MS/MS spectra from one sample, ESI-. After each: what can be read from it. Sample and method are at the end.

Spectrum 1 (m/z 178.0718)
56.0505;20% = C3H6N- / 84.0455;23% = C4H6NO- loss of C2H6O4 / 130.0505;18% = C5H8NO3- loss of CH4O2 / 160.0614;45% = C6H10NO4- loss of H2O / 178.0721;100% = precursor
Annotation: Ion formula C6H12NO5-; adduct and structure open. Retention time: 194 s. CE 30.
Candidates for C6H13NO5 [M-H]-, with the chance of each: Tricine, O=C(O)CNC(CO)(CO)CO (29%); 2-(2,3-dihydroxypropylamino)-3-hydroxypropanoic acid, O=C(O)C(CO)NCC(O)CO (3%); none of these (68%)

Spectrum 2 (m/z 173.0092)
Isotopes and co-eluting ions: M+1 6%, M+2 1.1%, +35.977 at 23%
55.0191;3% = C3H3O- / 59.0140;9% = C2H3O2- acetate or sugar cross-ring ion / 71.0139;40% = C3H3O2- / 76.9701;3% / 99.0086;20% = C4H3O3- loss of C2H2O3 / 112.9883;19% = C4HO4- from *C1OC(=O)C(=O)C1=O / 124.9885;12% / 142.9988;52% = C5H3O5- loss of CH2O / 154.9475;100% / 173.0100;6% = precursor
Annotation: Neutral formula C6H6O6 ([M-H]-); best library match Dehydroascorbic acid, SMILES O=C1OC(C(O)CO)C(=O)C1=O. Compound class: Organoheterocyclic compounds > Lactones. Retention time: 97 s. CE 40.

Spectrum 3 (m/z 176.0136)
68.0254;67% / 68.9395;11% / 80.9652;36% = HO3S- loss of C4H5N3 / 84.0457;13% = C4H6NO- loss of N2O2S / 98.0251;21% = C4H4NO2- loss of H2N2OS / 133.9924;17% = C3H4NO3S- loss of CH2N2 / 176.0141;100% = precursor
Annotation: Ion C4H6N3O3S-, likely [M-H]- of C4H7N3O3S; structure open. Retention time: 102 s. CE 40.
Candidates for C4H7N3O3S [M-H]-, with the chance of each: O=S(=O)(O)CCn1ccnn1 (in silico) (16%); 2-(1,2,4-triazol-4-yl)ethanesulfonic acid, O=S(=O)(O)CCn1cnnc1 (4%); none of these (80%)

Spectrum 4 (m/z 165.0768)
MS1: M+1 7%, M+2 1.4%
55.0192;8% = C3H3O- / 57.0346;10% = C3H5O- / 58.0371;6% / 59.0139;100% = C2H3O2- / 69.0346;8% = C4H5O- loss of C2H8O4 / 71.0139;51% = C3H3O2- loss of C3H10O3 / 73.0295;52% = C3H5O2- loss of C3H8O3 / 81.0350;8% = C5H5O- loss of CH8O4 / 83.0141;7% = C4H3O2- loss of C2H10O3 / 85.0296;51% = C4H5O2- loss of C2H8O3 / 89.0244;48% = C3H5O3- loss of C3H8O2 / 97.0291;9% = C5H5O2- loss of CH8O3 / 101.0247;48% = C4H5O3- loss of C2H8O2 / 103.0399;28% = C4H7O3- loss of C2H6O2 / 111.0457;9% = C6H7O2- loss of 3 H2O / 119.0355;8% = C4H7O4- loss of C2H6O / 147.0669;16% = C6H11O4- loss of H2O / 165.0772;52% = precursor
Annotation: Ion C6H13O5-, likely [M-H]- of C6H14O5; structure open. Likely class: Organooxygen compounds. Retention time: 112 s. CE 40.
Candidates for C6H14O5 [M-H]-, with the chance of each: Fucitol, CC(O)C(O)C(O)C(O)CO (47%); hexane-1,2,3,4,6-pentol, OCCC(O)C(O)C(O)CO (12%); hexane-1,1,4,5,6-pentol, OCC(O)C(O)CCC(O)O (5%); hexane-2,3,3,4,5-pentol, CC(O)C(O)C(O)(O)C(C)O (3%); none of these (33%)

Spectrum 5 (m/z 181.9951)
59.0136;5% = C2H3O2- / 66.0351;13% = C4H4N- / 79.9579;12% / 80.9655;15% = HO3S- / 106.9810;71% = C2H3O3S- loss of C2H5NS / 108.0458;10% / 110.0251;9% / 124.0075;74% = C2H6NO3S- loss of C2H2S / 124.9660;4% / 148.0075;42% = C4H6NO3S- loss of H2S / 181.9951;100% = precursor
Annotation: Ion C4H8NO3S2-, likely [M-H]- of C4H9NO3S2; structure open. Likely class: Organic sulfonic acids and derivatives. Retention time: 78 s. CE 40.

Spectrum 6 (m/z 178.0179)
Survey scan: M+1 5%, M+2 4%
59.0141;2% / 70.0299;21% = C3H4NO- / 79.9574;39% / 80.9652;45% = HO3S- loss of C5H7NO / 94.9809;4% = CH3O3S- loss of C4H5NO / 106.9810;17% = C2H3O3S- loss of C3H5NO / 114.0567;2% / 121.9916;2% = C2H4NO3S- loss of C3H4O / 133.9920;2% / 150.0230;12% = C4H8NO3S- loss of CO / 178.0181;100% = precursor
Annotation: Ion C5H8NO4S-, likely [M-H]- of C5H9NO4S; structure open. Likely class: Organic sulfonic acids and derivatives. Retention time: 138 s. CE 40.
Candidates for C5H9NO4S [M-H]-, with the chance of each: O=CC=CNCCS(=O)(=O)O (in silico) (16%); 2-(prop-2-enoylamino)ethanesulfonic acid, C=CC(=O)NCCS(=O)(=O)O (6%); C=CN(C=O)CCS(=O)(=O)O (in silico) (4%); none of these (74%)

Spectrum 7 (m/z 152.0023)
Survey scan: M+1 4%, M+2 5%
79.9573;46% / 80.9651;11% = HO3S- loss of C3H5NO / 88.0404;4% = C3H6NO2- loss of O2S / 106.9808;27% = C2H3O3S- loss of CH3NO / 152.0022;100% = precursor
Annotation: Ion formula C3H6NO4S-; adduct and structure open. Likely class: Organic sulfonic acids and derivatives. Retention time: 152 s. CE 40.

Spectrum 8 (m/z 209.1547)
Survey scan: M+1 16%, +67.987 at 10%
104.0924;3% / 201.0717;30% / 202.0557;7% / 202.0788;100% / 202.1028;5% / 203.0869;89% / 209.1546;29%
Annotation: No annotation. Retention time: 182 s. CE 40.

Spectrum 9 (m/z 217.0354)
59.0138;100% = C2H3O2- / 61.9884;6% / 174.9925;28% / 201.0719;8% / 202.0788;27% / 203.0866;26%
Annotation: Ion C8H9O7-, likely [M-H]- of C8H10O7; structure open. Likely class: Carboxylic acids and derivatives. Retention time: 137 s. CE 40.
Candidates for C8H10O7 [M-H]-, with the chance of each: CC(=O)OCC(O)C1OC(=O)C(O)=C1O (8%); diacetyl 2-hydroxybutanedioate, CC(=O)OC(=O)CC(O)C(=O)OC(C)=O (4%); none of these (88%)

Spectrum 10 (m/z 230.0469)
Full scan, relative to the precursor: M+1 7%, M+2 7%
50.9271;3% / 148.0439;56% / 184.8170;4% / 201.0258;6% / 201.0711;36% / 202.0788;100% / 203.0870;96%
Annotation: Unknown. Retention time: 151 s. CE 40.

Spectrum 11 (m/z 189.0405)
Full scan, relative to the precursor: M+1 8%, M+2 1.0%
73.0294;5% = C3H5O2- / 86.0010;11% / 96.9933;4% = C4HO3- loss of C3H8O3 / 98.0014;4% / 99.0089;37% = C4H3O3- loss of C3H6O3 / 113.9959;13% = C4H2O4-• / 129.0195;100% = C5H5O4- loss of C2H4O2 / 174.0170;23% = C6H6O6-• / 189.0407;31% = precursor
Annotation: Ion formula C7H9O6-; adduct and structure open. Retention time: 176 s. CE 40.

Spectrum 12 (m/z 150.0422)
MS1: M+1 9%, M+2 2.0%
66.0099;10% / 78.0099;4% / 107.0362;8% = C4H3N4- loss of HNCO / 108.0202;9% = C4H2N3O- loss of CH2N2 / 126.0308;19% / 133.0157;100% / 150.0422;58% = precursor
Annotation: Neutral formula C5H5N5O ([M-H]-); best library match guanine, SMILES Nc1nc(=O)c2[nH]cnc2[nH]1. Stereochemistry is not determined. Belongs to Imidazopyrimidines. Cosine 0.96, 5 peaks. Retention time: 120 s. CE 40.

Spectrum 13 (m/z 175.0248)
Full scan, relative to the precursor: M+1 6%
59.0137;73% = C2H3O2- / 61.9884;19% / 71.0137;31% = C3H3O2- / 87.0087;73% = C3H3O3- loss of C3H4O3 / 101.9671;13% / 115.0035;100% = C4H3O4- loss of C2H4O2 / 156.9437;25% / 172.9774;14% / 175.0252;57% = precursor
Annotation: Ion formula C6H7O6-; adduct and structure open. Likely class: Dihydrofurans. Retention time: 162 s. CE 30.

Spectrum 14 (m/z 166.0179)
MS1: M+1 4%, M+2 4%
58.0299;2% / 79.9574;54% / 80.9653;8% = HO3S- loss of C4H7NO / 100.0404;4% = C4H6NO2- loss of H2O2S / 102.0561;4% = C4H8NO2- loss of O2S / 106.9809;17% = C2H3O3S- loss of C2H5NO / 124.0075;6% = C2H6NO3S- loss of C2H2O / 166.0181;100% = precursor
Annotation: Ion formula C4H8NO4S-; adduct and structure open. Likely class: Organic sulfonic acids and derivatives. Retention time: 134 s. CE 40.

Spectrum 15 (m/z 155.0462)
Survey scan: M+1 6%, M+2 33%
70.0300;96% = C3H4NO- loss of C3H3NO2 / 73.0300;20% = C3H5O2- loss of C3H2N2O / 94.0308;22% = C5H4NO- loss of CH3NO2 / 109.0418;19% = C5H5N2O- loss of CH2O2 / 111.0565;100% = C5H7N2O- loss of CO2 / 130.8997;21% / 155.0466;40% = precursor
Annotation: Ion formula C6H7N2O3-; adduct and structure open. Retention time: 129 s. CE 40.

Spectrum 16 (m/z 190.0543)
142.0516;79% = C6H8NO3- loss of CH4S / 144.8674;53% / 148.0442;75% = C5H10NO2S- loss of C2H2O / 149.8614;48% / 190.0542;100% = precursor
Annotation: Ion formula C7H12NO3S-; adduct and structure open. Likely class: Carboxylic acids and derivatives. Retention time: 92 s. CE 30.

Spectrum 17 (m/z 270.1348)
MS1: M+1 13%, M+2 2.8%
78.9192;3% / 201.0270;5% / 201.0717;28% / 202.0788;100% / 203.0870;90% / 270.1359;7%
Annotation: No confident match or formula. Retention time: 95 s. CE 40.

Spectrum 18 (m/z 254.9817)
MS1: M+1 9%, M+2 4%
59.0138;9% = C2H3O2- / 71.0138;14% = C3H3O2- / 87.0087;16% = C3H3O3- / 96.9600;4% / 99.0088;4% / 115.0037;46% = C4H3O4- / 175.0247;100% = C6H7O6- loss of SO3 / 201.0721;8% / 202.0788;24% / 203.0869;21% / 254.9815;18% = precursor
Annotation: Ion C6H7O9S-, likely [M-H]- of C6H8O9S; structure open. Retention time: 157 s. CE 40.
Candidates for C6H8O9S [M-H]-, with the chance of each: ascorbic acid 2-sulfate, O=C1OC(C(O)CO)C(O)=C1OS(=O)(=O)O (9%); Ascorbic acid 3-sulfate, O=C1OC(C(O)CO)C(OS(=O)(=O)O)=C1O (9%); none of these (82%)

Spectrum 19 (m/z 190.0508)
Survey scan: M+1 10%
59.0139;10% = C2H3O2- / 118.0666;21% = C8H8N- loss of C2O3 / 128.0503;12% = C9H6N- loss of CH2O3 / 130.0879;12% / 131.0378;12% = C8H5NO-• / 131.8512;7% / 144.0454;100% = C9H6NO- loss of CH2O2 / 146.0612;41% = C9H8NO- loss of CO2 / 190.0513;22% = precursor
Annotation: Ion formula C10H8NO3-; adduct and structure open. Retention time: 127 s. CE 40.

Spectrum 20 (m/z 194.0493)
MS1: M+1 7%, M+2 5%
79.9575;12% / 80.9652;38% = HO3S- / 124.0075;36% = C2H6NO3S- loss of C4H6O / 136.0073;100% = C3H6NO3S- loss of C3H6O / 176.8961;7% / 194.0496;27% = precursor
Annotation: Ion C6H12NO4S-, likely [M-H]- of C6H13NO4S; structure open. Likely class: Organic sulfonic acids and derivatives. Retention time: 133 s. CE 40.
Candidates for C6H13NO4S [M-H]-, with the chance of each: CC(=O)CCNCCS(=O)(=O)O (in silico) (23%); none of these (77%)

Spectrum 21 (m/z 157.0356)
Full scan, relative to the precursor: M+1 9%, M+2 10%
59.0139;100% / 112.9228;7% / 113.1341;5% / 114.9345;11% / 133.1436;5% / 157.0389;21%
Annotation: Unassigned. Retention time: 150 s. CE 40.

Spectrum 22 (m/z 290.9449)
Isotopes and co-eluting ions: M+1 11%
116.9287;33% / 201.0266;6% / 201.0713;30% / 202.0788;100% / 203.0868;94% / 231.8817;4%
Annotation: Unassigned. Retention time: 114 s. CE 40.

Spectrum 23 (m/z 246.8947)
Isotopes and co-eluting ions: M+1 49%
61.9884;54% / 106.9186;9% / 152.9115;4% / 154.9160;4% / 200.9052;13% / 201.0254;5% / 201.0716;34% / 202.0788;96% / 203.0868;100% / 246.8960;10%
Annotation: Unknown. Retention time: 93 s. CE 40.

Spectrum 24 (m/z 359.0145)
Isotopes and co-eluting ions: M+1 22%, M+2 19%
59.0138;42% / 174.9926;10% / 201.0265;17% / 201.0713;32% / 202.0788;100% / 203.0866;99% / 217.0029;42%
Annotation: Unknown. Retention time: 152 s. CE 40.

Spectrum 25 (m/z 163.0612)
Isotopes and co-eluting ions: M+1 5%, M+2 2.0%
55.0191;12% = C3H3O- / 57.0347;15% = C3H5O- / 59.0138;61% = C2H3O2- / 61.9883;67% / 66.0097;11% / 71.0139;47% = C3H3O2- loss of C3H8O3 / 73.0294;12% = C3H5O2- loss of C3H6O3 / 83.0138;13% = C4H3O2- loss of C2H8O3 / 85.0297;26% = C4H5O2- loss of C2H6O3 / 89.0248;14% = C3H5O3- loss of C3H6O2 / 101.0245;100% = C4H5O3- loss of C2H6O2 / 113.0248;32% = C5H5O3- loss of CH6O2 / 118.9929;13% / 131.0347;11% = C5H7O4- loss of CH4O / 139.0276;9% / 142.1888;11% / 163.0614;69% = precursor
Annotation: Ion formula C6H11O5-; adduct and structure open. Likely class: Organooxygen compounds. Retention time: 131 s. CE 40.

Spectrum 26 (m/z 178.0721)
59.0140;52% = C2H3O2- / 75.0083;36% = C2H3O3- / 118.0512;67% = C4H8NO3- loss of C2H4O2 / 122.0902;36% / 125.9103;39% / 160.0622;88% = C6H10NO4- loss of H2O / 178.0723;100% = precursor
Annotation: Ion formula C6H12NO5-; adduct and structure open. Retention time: 125 s. CE 30.

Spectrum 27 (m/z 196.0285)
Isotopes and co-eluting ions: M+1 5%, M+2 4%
61.9884;20% / 79.9574;24% / 80.9653;7% = HO3S- / 88.0404;5% = C3H6NO2- / 91.9315;2% / 106.9808;15% = C2H3O3S- loss of C3H7NO2 / 124.0075;61% = C2H6NO3S- loss of C3H4O2 / 152.0024;24% = C3H6NO4S- loss of C2H4O / 177.8953;7% / 196.0288;100% = precursor
Annotation: Ion formula C5H10NO5S-; adduct and structure open. Likely class: Organic sulfonic acids and derivatives. Retention time: 138 s. CE 40.

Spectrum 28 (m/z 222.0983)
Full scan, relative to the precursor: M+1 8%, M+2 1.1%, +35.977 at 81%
58.0299;11% = C2H4NO- / 59.0139;100% = C2H3O2- / 71.0139;26% = C3H3O2- / 85.0299;6% = C4H5O2- / 89.0245;7% = C3H5O3- / 96.0459;8% = C5H6NO- / 100.0404;17% = C4H6NO2- / 113.0246;6% = C5H5O3- / 114.0561;26% = C5H8NO2- / 126.0561;13% = C6H8NO2- loss of C2H8O4 / 130.0512;13% = C5H8NO3- loss of C3H8O3 / 138.0563;9% = C7H8NO2- loss of CH8O4 / 156.0668;7% = C7H10NO3- loss of CH6O3 / 201.0267;6% / 201.0717;26% / 202.0788;72% / 203.0868;68% / 222.0987;24% = precursor
Annotation: Ion C8H16NO6-, likely [M-H]- of C8H17NO6; structure open. Likely class: Organooxygen compounds. Retention time: 147 s. CE 40.
Candidates for C8H17NO6 [M-H]-, with the chance of each: N-(1,3,4,5,6-pentahydroxyhexan-2-yl)acetamide, CC(=O)NC(CO)C(O)C(O)C(O)CO (45%); N-[(2S,3R,4R,5R)-2,3,4,5,6-pentahydroxyhexyl]acetamide, CC(=O)NCC(O)C(O)C(O)C(O)CO (13%); CC(=O)NCC(O)OC(CO)C(O)CO (6%); CC(=O)NC(CO)C(O)C(CO)OCO (5%); none of these (31%)

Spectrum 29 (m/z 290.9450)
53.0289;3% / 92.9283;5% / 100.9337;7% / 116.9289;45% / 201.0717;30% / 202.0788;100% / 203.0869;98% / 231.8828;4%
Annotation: No annotation. Retention time: 191 s. CE 40.

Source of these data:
Instrument: Thermo Orbitrap Exploris 120
Preparation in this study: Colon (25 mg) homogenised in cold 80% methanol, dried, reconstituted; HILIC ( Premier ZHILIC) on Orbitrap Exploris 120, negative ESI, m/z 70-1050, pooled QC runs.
This injection: run type: pooled QC; material: Colon; chromatography: HILIC; Premier ZHILIC column (2.1 × 100 mm, 1.7 μm)
Data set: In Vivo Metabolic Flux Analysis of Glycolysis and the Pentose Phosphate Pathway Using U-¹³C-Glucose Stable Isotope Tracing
